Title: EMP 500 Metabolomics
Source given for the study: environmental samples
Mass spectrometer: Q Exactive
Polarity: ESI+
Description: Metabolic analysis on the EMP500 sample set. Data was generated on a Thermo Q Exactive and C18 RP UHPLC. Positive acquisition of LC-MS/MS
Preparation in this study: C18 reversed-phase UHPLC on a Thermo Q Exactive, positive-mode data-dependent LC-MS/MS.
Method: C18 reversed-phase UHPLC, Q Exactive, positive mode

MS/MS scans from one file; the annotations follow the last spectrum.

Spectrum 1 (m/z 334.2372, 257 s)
moz:81.0701, intensity:132, assignment:C6H9+; moz:93.0699, intensity:131, assignment:C7H9+; moz:95.0856, intensity:204, assignment:C7H11+; moz:107.0856, intensity:247, assignment:C8H11+; moz:109.1012, intensity:168, assignment:C8H13+; moz:119.0856, intensity:117, assignment:C9H11+; moz:121.1012, intensity:140; moz:123.1168, intensity:160; moz:133.1012, intensity:128; moz:145.1012, intensity:159; moz:147.1169, intensity:180; moz:159.1170, intensity:134; moz:169.1013, intensity:213, assignment:C13H13+; moz:171.1169, intensity:110, assignment:C13H15+; moz:197.1326, intensity:297; moz:211.1483, intensity:146; moz:225.1640, intensity:781, assignment:C17H21+; moz:227.1796, intensity:165, assignment:C17H23+; moz:243.1380, intensity:179; moz:243.2107, intensity:128, assignment:C18H27+ (loss of C2H5NO3); moz:253.1950, intensity:862, assignment:C19H25+ (loss of CH7NO3); moz:271.1696, intensity:354, assignment:C18H23O2+ (loss of C2H9NO); moz:271.2055, intensity:1000, assignment:C19H27O+ (loss of CH5NO2); moz:272.2090, intensity:107; moz:287.2002, intensity:212, assignment:C19H27O2+ (loss of CH5NO); moz:288.2036, intensity:134; moz:299.2001, intensity:911, assignment:C20H27O2+ (loss of H2O + NH3); moz:317.2110, intensity:139, assignment:C20H29O3+ (loss of NH3)
Spectrum 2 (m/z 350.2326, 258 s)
moz:81.0701, intensity:299, assignment:C6H9+; moz:93.0700, intensity:268, assignment:C7H9+; moz:95.0856, intensity:480, assignment:C7H11+; moz:105.0700, intensity:315, assignment:C8H9+; moz:107.0856, intensity:404, assignment:C8H11+; moz:109.1013, intensity:398, assignment:C8H13+; moz:119.0856, intensity:257, assignment:C9H11+; moz:121.1013, intensity:329; moz:123.1169, intensity:136; moz:133.1012, intensity:353; moz:135.1169, intensity:157; moz:137.0962, intensity:195, assignment:C9H13O+; moz:145.1012, intensity:226; moz:147.1169, intensity:301; moz:157.1013, intensity:128, assignment:C12H13+; moz:159.1170, intensity:361; moz:171.1170, intensity:178, assignment:C13H15+; moz:173.1327, intensity:142; moz:179.0704, intensity:204, assignment:C10H11O3+; moz:185.1326, intensity:333, assignment:C14H17+; moz:199.1483, intensity:225, assignment:C15H19+; moz:217.1227, intensity:130, assignment:C14H17O2+; moz:241.1952, intensity:1000, assignment:C18H25+; moz:269.1900, intensity:271, assignment:C19H25O+ (loss of CH7NO3); moz:287.2002, intensity:810, assignment:C19H27O2+ (loss of CH5NO2); moz:309.1815, intensity:134; moz:315.1955, intensity:145, assignment:C20H27O3+ (loss of H2O + NH3); moz:333.2063, intensity:133, assignment:C20H29O4+ (loss of NH3)
Spectrum 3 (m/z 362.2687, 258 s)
moz:67.0546, intensity:167, assignment:C5H7+; moz:69.0702, intensity:162, assignment:C5H9+; moz:81.0701, intensity:312, assignment:C6H9+; moz:93.0700, intensity:226, assignment:C7H9+; moz:95.0856, intensity:416, assignment:C7H11+; moz:105.0701, intensity:206, assignment:C8H9+; moz:107.0856, intensity:284, assignment:C8H11+; moz:109.1013, intensity:493, assignment:C8H13+; moz:119.0855, intensity:167, assignment:C9H11+; moz:121.1013, intensity:293; moz:123.1169, intensity:195; moz:125.0963, intensity:207, assignment:C8H13O+; moz:133.1012, intensity:291; moz:135.1169, intensity:208; moz:139.1120, intensity:150, assignment:C9H15O+; moz:145.1013, intensity:169; moz:147.1168, intensity:209; moz:149.0966, intensity:214, assignment:C10H13O+; moz:159.1174, intensity:146; moz:167.1071, intensity:143, assignment:C10H15O2+; moz:173.1176, intensity:190; moz:185.1176, intensity:178, assignment:C10H17O3+; moz:225.1642, intensity:155; moz:253.1955, intensity:259, assignment:C19H25+; moz:271.2053, intensity:1000, assignment:C19H27O+ (loss of C3H9NO2); moz:285.1851, intensity:149, assignment:C19H25O2+ (loss of C3H11NO); moz:299.2007, intensity:491, assignment:C20H27O2+ (loss of C2H9NO); moz:317.2118, intensity:292, assignment:C20H29O3+ (loss of C2H7N)
Spectrum 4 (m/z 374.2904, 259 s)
moz:67.0546, intensity:134, assignment:C5H7+; moz:69.0702, intensity:175, assignment:C5H9+; moz:71.0858, intensity:104, assignment:C5H11+; moz:81.0337, intensity:234, assignment:C5H5O+; moz:81.0701, intensity:132, assignment:C6H9+; moz:83.0857, intensity:270, assignment:C6H11+; moz:93.0699, intensity:114, assignment:C7H9+; moz:95.0492, intensity:138, assignment:C6H7O+; moz:95.0855, intensity:121, assignment:C7H11+; moz:99.0805, intensity:115, assignment:C6H11O+; moz:107.0856, intensity:98, assignment:C8H11+; moz:109.1012, intensity:328, assignment:C8H13+; moz:111.0805, intensity:129, assignment:C7H11O+; moz:119.0856, intensity:125, assignment:C9H11+; moz:121.1012, intensity:96; moz:139.1118, intensity:203, assignment:C9H15O+; moz:147.1169, intensity:174; moz:155.1067, intensity:234, assignment:C9H15O2+; moz:157.1012, intensity:94, assignment:C12H13+; moz:171.1380, intensity:694, assignment:C10H19O2+; moz:173.1174, intensity:583; moz:175.1118, intensity:142, assignment:C12H15O+; moz:187.1330, intensity:317, assignment:C10H19O3+; moz:193.1224, intensity:1000, assignment:C12H17O2+; moz:225.1486, intensity:729; moz:293.2111, intensity:94, assignment:C18H29O3+ (loss of C2H11NO2); moz:299.2002, intensity:141; moz:307.2260, intensity:193, assignment:C19H31O3+ (loss of CH9NO2)
Spectrum 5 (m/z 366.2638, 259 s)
moz:81.0701, intensity:168, assignment:C6H9+; moz:93.0699, intensity:121, assignment:C7H9+; moz:95.0856, intensity:201, assignment:C7H11+; moz:107.0856, intensity:236, assignment:C8H11+; moz:109.1013, intensity:182, assignment:C8H13+; moz:119.0856, intensity:103, assignment:C9H11+; moz:121.1012, intensity:146; moz:123.1169, intensity:225; moz:133.1012, intensity:233; moz:135.1169, intensity:100; moz:145.1014, intensity:94; moz:147.1170, intensity:132; moz:149.0963, intensity:136; moz:151.1119, intensity:311; moz:159.1171, intensity:126; moz:167.1067, intensity:112; moz:197.1324, intensity:123, assignment:C15H17+; moz:211.1490, intensity:93; moz:215.1438, intensity:98; moz:243.2108, intensity:208, assignment:C18H27+; moz:253.1951, intensity:550, assignment:C19H25+; moz:271.2055, intensity:1000, assignment:C19H27O+ (loss of C2H9NO3); moz:272.2097, intensity:95; moz:289.2168, intensity:105, assignment:C19H29O2+ (loss of C2H7NO2); moz:299.2000, intensity:100, assignment:C20H27O2+ (loss of CH9NO2); moz:313.2160, intensity:188, assignment:C21H29O2+ (loss of 2 H2O + NH3); moz:331.2267, intensity:513, assignment:C21H31O3+ (loss of H2O + NH3); moz:349.2385, intensity:99, assignment:C21H33O4+ (loss of NH3)

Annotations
1 (334.2372): Likely formula C20H28O3 ([M+NH4]+, ion C20H32NO3+).
2 (350.2326): Likely formula C20H28O4 ([M+NH4]+, ion C20H32NO4+).
Candidates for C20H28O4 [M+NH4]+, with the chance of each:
- Gibberellin A12, C=C1CC23CC1CCC2C1(C)CCCC(C)(C(=O)O)C1C3C(=O)O 0.13
- something else 0.87
3 (362.2687): Ion formula C22H36NO3+; adduct and structure open. Likely class: Prenol lipids.
4 (374.2904): Likely formula C20H36O5 ([M+NH4]+, ion C20H40NO5+).
5 (366.2638): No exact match. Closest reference: 1-Naphthalenepentanoic acid, decahydro-5-(methoxycarbonyl)-beta,5,8a-trimethyl-2-methylene-, C=C1CCC2C(C)(C(=O)OC)CCCC2(C)C1CCC(C)CC(=O)O ([M+NH4]+ 368.2795), shifted by -2.0157 (-H2). 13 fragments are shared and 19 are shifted. Ion C21H36NO4+, neutral C21H32O4. The formula is firmer than the structure.
